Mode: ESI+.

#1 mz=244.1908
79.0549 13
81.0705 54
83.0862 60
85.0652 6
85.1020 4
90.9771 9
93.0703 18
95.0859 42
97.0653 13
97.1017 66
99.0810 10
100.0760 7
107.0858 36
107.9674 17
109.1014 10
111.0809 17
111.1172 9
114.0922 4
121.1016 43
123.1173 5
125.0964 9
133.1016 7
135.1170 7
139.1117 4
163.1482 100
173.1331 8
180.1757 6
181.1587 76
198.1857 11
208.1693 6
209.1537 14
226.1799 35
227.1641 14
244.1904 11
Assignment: The ion is C13H26NO3+. RT 549 s.
Peaks: m/z 79.0549 C6H7+; m/z 81.0705 C6H9+; m/z 83.0862 C6H11+; m/z 85.0652 C5H9O+; m/z 85.1020 C6H13+; m/z 93.0703 C7H9+; m/z 95.0859 C7H11+; m/z 97.0653 C6H9O+; m/z 97.1017 C7H13+; m/z 99.0810 C6H11O+; m/z 100.0760 C5H10NO+; m/z 107.0858 C8H11+; m/z 109.1014 C8H13+; m/z 111.0809 C7H11O+; m/z 111.1172 C8H15+; m/z 114.0922 C6H12NO+; m/z 121.1016 C9H13+; m/z 123.1173 C9H15+; m/z 125.0964 C8H13O+; m/z 133.1016 C10H13+; m/z 135.1170 C10H15+; m/z 139.1117 C9H15O+; m/z 163.1482 C12H19+ (CH7NO3 lost); m/z 173.1331 C13H17+ (H9NO3 lost); m/z 180.1757 C12H22N+ (CH2O2 + H2O lost); m/z 181.1587 C12H21O+ (CH5NO2 lost); m/z 198.1857 C12H24NO+ (CH2O2 lost); m/z 208.1693 C13H22NO+ (2 H2O lost); m/z 209.1537 C13H21O2+ (H2O + NH3 lost); m/z 226.1799 C13H24NO2+ (H2O lost); m/z 227.1641 C13H23O3+ (NH3 lost); m/z 244.1904 C13H26NO3+ precursor

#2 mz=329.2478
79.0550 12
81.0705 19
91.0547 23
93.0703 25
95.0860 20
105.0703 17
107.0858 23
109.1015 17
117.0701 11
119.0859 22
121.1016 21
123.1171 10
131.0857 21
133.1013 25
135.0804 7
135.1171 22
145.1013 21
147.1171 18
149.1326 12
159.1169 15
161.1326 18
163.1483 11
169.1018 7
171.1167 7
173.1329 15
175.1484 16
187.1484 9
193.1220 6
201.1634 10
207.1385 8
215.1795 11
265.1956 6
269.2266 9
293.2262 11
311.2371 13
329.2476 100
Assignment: The ion is C22H33O2+. Class: Fatty Acyls. RT 500 s.
Peaks: m/z 79.0550 C6H7+; m/z 81.0705 C6H9+; m/z 91.0547 C7H7+; m/z 93.0703 C7H9+; m/z 95.0860 C7H11+; m/z 105.0703 C8H9+; m/z 107.0858 C8H11+; m/z 109.1015 C8H13+; m/z 117.0701 C9H9+; m/z 119.0859 C9H11+; m/z 121.1016 C9H13+; m/z 123.1171 C9H15+; m/z 131.0857 C10H11+; m/z 133.1013 C10H13+; m/z 135.0804 C9H11O+; m/z 135.1171 C10H15+; m/z 145.1013 C11H13+; m/z 147.1171 C11H15+; m/z 149.1326 C11H17+; m/z 159.1169 C12H15+; m/z 161.1326 C12H17+; m/z 163.1483 C12H19+; m/z 169.1018 C13H13+; m/z 171.1167 C13H15+; m/z 173.1329 C13H17+; m/z 175.1484 C13H19+; m/z 187.1484 C14H19+; m/z 193.1220 C12H17O2+; m/z 201.1634 C15H21+; m/z 207.1385 C13H19O2+; m/z 215.1795 C16H23+; m/z 265.1956 C20H25+ (C2H8O2 lost); m/z 269.2266 C20H29+ (C2H4O2 lost); m/z 293.2262 C22H29+ (2 H2O lost); m/z 311.2371 C22H31O+ (H2O lost); m/z 329.2476 C22H33O2+ precursor

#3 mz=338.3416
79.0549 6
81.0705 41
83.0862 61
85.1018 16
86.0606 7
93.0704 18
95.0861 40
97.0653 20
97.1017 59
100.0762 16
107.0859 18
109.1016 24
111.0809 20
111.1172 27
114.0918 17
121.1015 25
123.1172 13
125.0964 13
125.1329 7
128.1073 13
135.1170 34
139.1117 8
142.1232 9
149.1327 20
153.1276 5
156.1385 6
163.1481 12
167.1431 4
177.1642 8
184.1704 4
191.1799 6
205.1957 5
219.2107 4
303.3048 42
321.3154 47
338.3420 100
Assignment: C22H44NO+; most likely C22H43NO as [M+H]+. No structure assigned. Class: Fatty Acyls. RT 657 s.
Peaks: m/z 79.0549 C6H7+; m/z 81.0705 C6H9+; m/z 83.0862 C6H11+; m/z 85.1018 C6H13+; m/z 86.0606 C4H8NO+; m/z 93.0704 C7H9+; m/z 95.0861 C7H11+; m/z 97.0653 C6H9O+; m/z 97.1017 C7H13+; m/z 100.0762 C5H10NO+; m/z 107.0859 C8H11+; m/z 109.1016 C8H13+; m/z 111.0809 C7H11O+; m/z 111.1172 C8H15+; m/z 114.0918 C6H12NO+; m/z 121.1015 C9H13+; m/z 123.1172 C9H15+; m/z 125.0964 C8H13O+; m/z 125.1329 C9H17+; m/z 128.1073 C7H14NO+; m/z 135.1170 C10H15+; m/z 139.1117 C9H15O+; m/z 142.1232 C8H16NO+; m/z 149.1327 C11H17+; m/z 153.1276 C10H17O+; m/z 156.1385 C9H18NO+; m/z 163.1481 C12H19+; m/z 167.1431 C11H19O+; m/z 177.1642 C13H21+; m/z 184.1704 C11H22NO+; m/z 303.3048 C22H39+ (H2O + NH3 lost); m/z 321.3154 C22H41O+ (NH3 lost); m/z 338.3420 C22H44NO+ precursor

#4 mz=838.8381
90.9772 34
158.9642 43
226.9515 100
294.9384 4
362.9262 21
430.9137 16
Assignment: Not annotated. RT 626 s.

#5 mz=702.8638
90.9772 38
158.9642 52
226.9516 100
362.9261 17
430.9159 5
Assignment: No confident match or formula. RT 559 s.

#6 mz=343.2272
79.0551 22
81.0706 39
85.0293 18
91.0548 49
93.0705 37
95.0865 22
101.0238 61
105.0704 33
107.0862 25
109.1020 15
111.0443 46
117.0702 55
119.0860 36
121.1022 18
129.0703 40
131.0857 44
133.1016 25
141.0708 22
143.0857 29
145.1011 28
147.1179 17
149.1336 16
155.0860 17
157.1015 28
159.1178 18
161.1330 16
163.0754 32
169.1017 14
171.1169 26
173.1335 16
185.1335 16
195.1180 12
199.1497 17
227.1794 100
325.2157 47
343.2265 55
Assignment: The ion is C22H31O3+. RT 426 s.
Peaks: m/z 79.0551 C6H7+; m/z 81.0706 C6H9+; m/z 85.0293 C4H5O2+; m/z 91.0548 C7H7+; m/z 93.0705 C7H9+; m/z 95.0865 C7H11+; m/z 101.0238 C4H5O3+; m/z 105.0704 C8H9+; m/z 107.0862 C8H11+; m/z 109.1020 C8H13+; m/z 111.0443 C6H7O2+; m/z 117.0702 C9H9+; m/z 119.0860 C9H11+; m/z 121.1022 C9H13+; m/z 129.0703 C10H9+; m/z 131.0857 C10H11+; m/z 133.1016 C10H13+; m/z 141.0708 C11H9+; m/z 143.0857 C11H11+; m/z 145.1011 C11H13+; m/z 147.1179 C11H15+; m/z 149.1336 C11H17+; m/z 155.0860 C12H11+; m/z 157.1015 C12H13+; m/z 159.1178 C12H15+; m/z 161.1330 C12H17+; m/z 163.0754 C10H11O2+; m/z 169.1017 C13H13+; m/z 171.1169 C13H15+; m/z 173.1335 C13H17+; m/z 185.1335 C14H17+; m/z 195.1180 C15H15+; m/z 199.1497 C15H19+; m/z 227.1794 C17H23+; m/z 343.2265 C22H31O3+ precursor

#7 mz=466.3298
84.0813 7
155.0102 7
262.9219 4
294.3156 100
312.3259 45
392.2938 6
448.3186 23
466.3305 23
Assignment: C23H49NO6P+; most likely C23H48NO6P as [M+H]+. No structure assigned. Class: Glycerophospholipids. RT 416 s.
Peaks: m/z 84.0813 C5H10N+; m/z 155.0102 C3H8O5P+; m/z 294.3156 C20H40N+; m/z 312.3259 C20H42NO+; m/z 392.2938 C20H43NO4P+ (C3H6O2 lost); m/z 448.3186 C23H47NO5P+ (H2O lost); m/z 466.3305 C23H49NO6P+ precursor

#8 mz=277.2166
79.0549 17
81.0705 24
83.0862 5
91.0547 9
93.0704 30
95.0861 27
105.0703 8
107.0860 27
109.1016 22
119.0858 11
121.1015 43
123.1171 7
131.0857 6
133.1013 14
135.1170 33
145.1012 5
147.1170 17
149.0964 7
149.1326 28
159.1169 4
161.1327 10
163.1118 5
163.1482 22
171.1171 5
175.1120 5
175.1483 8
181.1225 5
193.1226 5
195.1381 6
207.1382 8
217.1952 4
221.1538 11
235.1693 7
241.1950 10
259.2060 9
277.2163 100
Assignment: The ion is C18H29O2+. RT 438 s.
Peaks: m/z 79.0549 C6H7+; m/z 81.0705 C6H9+; m/z 83.0862 C6H11+; m/z 91.0547 C7H7+; m/z 93.0704 C7H9+; m/z 95.0861 C7H11+; m/z 105.0703 C8H9+; m/z 107.0860 C8H11+; m/z 109.1016 C8H13+; m/z 119.0858 C9H11+; m/z 121.1015 C9H13+; m/z 123.1171 C9H15+; m/z 131.0857 C10H11+; m/z 133.1013 C10H13+; m/z 135.1170 C10H15+; m/z 145.1012 C11H13+; m/z 147.1170 C11H15+; m/z 149.0964 C10H13O+; m/z 149.1326 C11H17+; m/z 159.1169 C12H15+; m/z 161.1327 C12H17+; m/z 163.1118 C11H15O+; m/z 163.1482 C12H19+; m/z 175.1120 C12H15O+; m/z 175.1483 C13H19+; m/z 181.1225 C11H17O2+ (C7H12 lost); m/z 193.1226 C12H17O2+ (C6H12 lost); m/z 195.1381 C12H19O2+ (C6H10 lost); m/z 207.1382 C13H19O2+ (C5H10 lost); m/z 217.1952 C16H25+ (C2H4O2 lost); m/z 221.1538 C14H21O2+ (C4H8 lost); m/z 235.1693 C15H23O2+ (C3H6 lost); m/z 241.1950 C18H25+ (2 H2O lost); m/z 259.2060 C18H27O+ (H2O lost); m/z 277.2163 C18H29O2+ precursor

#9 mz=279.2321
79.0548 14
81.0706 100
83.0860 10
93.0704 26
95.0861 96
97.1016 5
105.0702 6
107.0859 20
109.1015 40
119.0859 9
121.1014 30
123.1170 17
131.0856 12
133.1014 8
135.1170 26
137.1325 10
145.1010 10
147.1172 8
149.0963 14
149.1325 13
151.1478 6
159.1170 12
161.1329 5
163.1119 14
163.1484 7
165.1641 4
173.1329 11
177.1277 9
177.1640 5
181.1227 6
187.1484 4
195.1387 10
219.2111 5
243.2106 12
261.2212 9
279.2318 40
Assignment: C18H30O2, seen as [M+H]+: FA 18:3. Compound class: fatty acid. RT 477 s.
Peaks: m/z 79.0548 C6H7+; m/z 81.0706 C6H9+; m/z 83.0860 C6H11+; m/z 93.0704 C7H9+; m/z 95.0861 C7H11+; m/z 97.1016 C7H13+; m/z 105.0702 C8H9+; m/z 107.0859 C8H11+; m/z 109.1015 C8H13+; m/z 119.0859 C9H11+; m/z 121.1014 C9H13+; m/z 123.1170 C9H15+; m/z 131.0856 C10H11+; m/z 133.1014 C10H13+; m/z 135.1170 C10H15+; m/z 137.1325 C10H17+; m/z 145.1010 C11H13+; m/z 147.1172 C11H15+; m/z 149.0963 C10H13O+; m/z 149.1325 C11H17+; m/z 151.1478 C11H19+; m/z 161.1329 C12H17+; m/z 163.1119 C11H15O+; m/z 163.1484 C12H19+; m/z 177.1277 C12H17O+; m/z 177.1640 C13H21+; m/z 181.1227 C11H17O2+ (C7H14 lost); m/z 195.1387 C12H19O2+ (C6H12 lost); m/z 243.2106 C18H27+ (2 H2O lost); m/z 261.2212 C18H29O+ (H2O lost); m/z 279.2318 C18H31O2+ precursor

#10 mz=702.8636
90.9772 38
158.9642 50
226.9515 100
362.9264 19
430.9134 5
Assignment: No confident match or formula. RT 608 s.

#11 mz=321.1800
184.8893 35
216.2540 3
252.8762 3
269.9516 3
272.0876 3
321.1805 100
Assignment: No annotation. RT 439 s.

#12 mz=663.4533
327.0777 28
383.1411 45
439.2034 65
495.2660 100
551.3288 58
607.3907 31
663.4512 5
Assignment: Neutral formula C42H63O4P ([M+H]+); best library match Tris(2,4-di-tert-butylphenyl)phosphate, SMILES CC(C)(C)c1ccc(OP(=O)(Oc2ccc(C(C)(C)C)cc2C(C)(C)C)Oc2ccc(C(C)(C)C)cc2C(C)(C)C)c(C(C)(C)C)c1. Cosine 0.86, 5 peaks. RT 657 s.
Peaks: m/z 383.1411 C22H24O4P+; m/z 439.2034 C26H32O4P+; m/z 495.2660 C30H40O4P+; m/z 551.3288 C34H48O4P+; m/z 607.3907 C38H56O4P+ (C4H8 lost); m/z 663.4512 C42H64O4P+ precursor

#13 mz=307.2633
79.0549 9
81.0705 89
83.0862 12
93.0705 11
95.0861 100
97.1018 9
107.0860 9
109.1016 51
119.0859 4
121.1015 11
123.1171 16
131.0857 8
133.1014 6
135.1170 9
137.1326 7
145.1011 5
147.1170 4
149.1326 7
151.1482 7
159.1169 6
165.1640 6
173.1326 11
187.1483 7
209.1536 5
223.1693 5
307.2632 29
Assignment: FA 20:3, C20H34O2, [M+H]+ (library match). Belongs to fatty acid. RT 536 s.
Peaks: m/z 79.0549 C6H7+; m/z 81.0705 C6H9+; m/z 83.0862 C6H11+; m/z 93.0705 C7H9+; m/z 95.0861 C7H11+; m/z 97.1018 C7H13+; m/z 107.0860 C8H11+; m/z 109.1016 C8H13+; m/z 119.0859 C9H11+; m/z 121.1015 C9H13+; m/z 123.1171 C9H15+; m/z 131.0857 C10H11+; m/z 133.1014 C10H13+; m/z 135.1170 C10H15+; m/z 137.1326 C10H17+; m/z 145.1011 C11H13+; m/z 147.1170 C11H15+; m/z 149.1326 C11H17+; m/z 151.1482 C11H19+; m/z 159.1169 C12H15+; m/z 165.1640 C12H21+; m/z 209.1536 C13H21O2+ (C7H14 lost); m/z 223.1693 C14H23O2+ (C6H12 lost); m/z 307.2632 C20H35O2+ precursor

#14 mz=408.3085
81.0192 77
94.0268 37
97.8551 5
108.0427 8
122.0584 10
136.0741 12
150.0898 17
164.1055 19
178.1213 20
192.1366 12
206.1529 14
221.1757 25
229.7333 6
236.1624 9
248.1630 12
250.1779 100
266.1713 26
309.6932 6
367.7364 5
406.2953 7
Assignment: Not annotated. RT 542 s.

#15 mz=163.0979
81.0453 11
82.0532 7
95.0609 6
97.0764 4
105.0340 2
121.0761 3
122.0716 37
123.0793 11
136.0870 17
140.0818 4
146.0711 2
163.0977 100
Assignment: The ion is C8H11N4+. RT 667 s.
Peaks: m/z 81.0453 C4H5N2+ (C4H6N2 lost); m/z 95.0609 C5H7N2+ (C3H4N2 lost); m/z 97.0764 C5H9N2+ (C3H2N2 lost); m/z 121.0761 C7H9N2+ (CH2N2 lost); m/z 122.0716 C6H8N3+ (C2H3N lost); m/z 123.0793 C6H9N3+•; m/z 136.0870 C7H10N3+ (HCN lost); m/z 146.0711 C8H8N3+ (NH3 lost); m/z 163.0977 C8H11N4+ precursor

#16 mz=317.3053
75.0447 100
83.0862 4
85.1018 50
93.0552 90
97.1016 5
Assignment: [M+H]+ of MG O-16:0, C19H40O3. RT 544 s.
Peaks: m/z 75.0447 C3H7O2+; m/z 83.0862 C6H11+; m/z 85.1018 C6H13+; m/z 93.0552 C3H9O3+; m/z 97.1016 C7H13+

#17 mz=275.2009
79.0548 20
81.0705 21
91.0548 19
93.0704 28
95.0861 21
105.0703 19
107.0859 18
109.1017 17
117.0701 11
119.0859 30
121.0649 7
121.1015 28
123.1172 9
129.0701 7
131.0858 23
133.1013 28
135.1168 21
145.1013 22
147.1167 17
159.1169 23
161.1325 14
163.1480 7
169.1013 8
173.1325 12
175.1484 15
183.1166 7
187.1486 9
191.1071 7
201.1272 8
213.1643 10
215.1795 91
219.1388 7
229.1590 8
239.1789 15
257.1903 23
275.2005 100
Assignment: The ion is C18H27O2+. RT 421 s.
Peaks: m/z 79.0548 C6H7+; m/z 81.0705 C6H9+; m/z 91.0548 C7H7+; m/z 93.0704 C7H9+; m/z 95.0861 C7H11+; m/z 105.0703 C8H9+; m/z 107.0859 C8H11+; m/z 109.1017 C8H13+; m/z 117.0701 C9H9+; m/z 119.0859 C9H11+; m/z 121.0649 C8H9O+; m/z 121.1015 C9H13+; m/z 123.1172 C9H15+; m/z 129.0701 C10H9+; m/z 131.0858 C10H11+; m/z 133.1013 C10H13+; m/z 135.1168 C10H15+; m/z 145.1013 C11H13+; m/z 147.1167 C11H15+; m/z 159.1169 C12H15+; m/z 161.1325 C12H17+; m/z 163.1480 C12H19+; m/z 173.1325 C13H17+; m/z 175.1484 C13H19+; m/z 187.1486 C14H19+ (C4H8O2 lost); m/z 191.1071 C12H15O2+ (C6H12 lost); m/z 201.1272 C14H17O+ (C4H10O lost); m/z 213.1643 C16H21+ (C2H6O2 lost); m/z 215.1795 C16H23+ (C2H4O2 lost); m/z 219.1388 C14H19O2+ (C4H8 lost); m/z 229.1590 C16H21O+ (C2H6O lost); m/z 257.1903 C18H25O+ (H2O lost); m/z 275.2005 C18H27O2+ precursor

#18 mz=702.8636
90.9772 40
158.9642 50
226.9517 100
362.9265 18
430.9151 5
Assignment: No confident match or formula. RT 575 s.

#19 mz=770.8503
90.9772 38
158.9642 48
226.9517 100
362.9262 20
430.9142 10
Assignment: Not annotated. RT 576 s.

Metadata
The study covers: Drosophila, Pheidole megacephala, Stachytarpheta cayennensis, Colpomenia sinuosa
Acquired on: Q Exactive
Sample: material: insect; latitude and longitude as deposited: 21.64 N, 158.07 W; extract: methanol-water (4:1); method: C18 reverse phase, positive mode, Q Exactive
Study: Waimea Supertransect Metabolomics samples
